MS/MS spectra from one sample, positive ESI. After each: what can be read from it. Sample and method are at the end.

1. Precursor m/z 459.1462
241.068,100.0 "C9H14NaO6+"|181.047,34.0 "C7H10NaO4+"|242.070,11.4|159.066,10.7 "C7H11O4+"|241.020,3.1|182.054,2.4
Call: The ion is C18H28NaO12+. Retention time: 3.2 min.

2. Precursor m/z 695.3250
695.325,100.0 "precursor"|533.273,18.8 "C27H42NaO9+"|535.287,16.4 "C27H44NaO9+"|534.273,9.5|536.292,6.8|347.096,5.0|259.200,3.7|533.208,2.1|365.104,2.0 "C12H22NaO11+"|133.101,2.0 "C10H13+"
Call: The ion is C33H52NaO14+. Retention time: 5.2 min.

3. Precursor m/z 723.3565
723.356,100.0 "precursor"|561.303,13.3 "C29H46NaO9+"|370.164,4.8 "C18H26O8+•"|562.306,3.9|370.666,3.0|289.138,2.4|347.094,1.2 "C12H20NaO10+"|371.165,1.1|311.065,0.7|563.311,0.7
Call: Likely formula C35H56O14 ([M+Na]+, ion C35H56NaO14+). Retention time: 5.5 min.

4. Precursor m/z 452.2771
311.258,100.0 "C19H35O3+"|280.263,20.3 "C18H34NO+"|312.261,19.4|216.069,7.2|184.073,7.1 "C5H15NO4P+"|155.006,6.3|237.220,5.6|107.089,5.4|173.024,5.4|313.266,4.9
Call: The ion is C21H43NO7P+. Class: Glycerophospholipids. Retention time: 5.6 min.

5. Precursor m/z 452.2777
311.258,100.0 "C19H35O3+"|312.260,36.8|280.264,22.9 "C18H34NO+"|105.072,11.7|155.014,9.6|182.110,9.6|135.118,9.4|95.087,9.2|169.097,8.7|109.102,7.9 "C8H13+"
Call: Lipid: LPE 16:1 (C21H42NO7P, [M+H]+). Retention time: 5.6 min.

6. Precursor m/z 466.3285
294.315,100.0 "C20H40N+"|312.326,26.6 "C20H42NO+"|295.316,21.8|448.318,7.5 "C23H47NO5P+ loss of H2O"|466.334,5.5 "precursor"|392.290,4.5|313.331,4.2|155.009,3.4|393.297,2.4
Call: Likely formula C23H48NO6P ([M+H]+, ion C23H49NO6P+). Class: Glycerophospholipids. Retention time: 6.7 min.
Possible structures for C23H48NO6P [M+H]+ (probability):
  CCCCCCCCC=CCCCCCCCCNCCOP(=O)(O)OCC(O)CO (in silico), p=0.09
  something else, p=0.91

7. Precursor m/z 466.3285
294.314,100.0|312.326,30.4 "C20H42NO+"|295.319,26.4|313.329,8.8|466.326,5.2 "precursor"|155.012,4.0|296.318,3.8|392.285,3.4|175.003,3.0|314.326,2.9
Call: C23H48NO6P, seen as [M+H]+: LPE O-18:1. Retention time: 6.7 min.

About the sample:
Species named by the depositors: Coral
Instrument: Q Exactive
Dataset: Coral Organelles
Tags: Coral, non-targted metabolomics
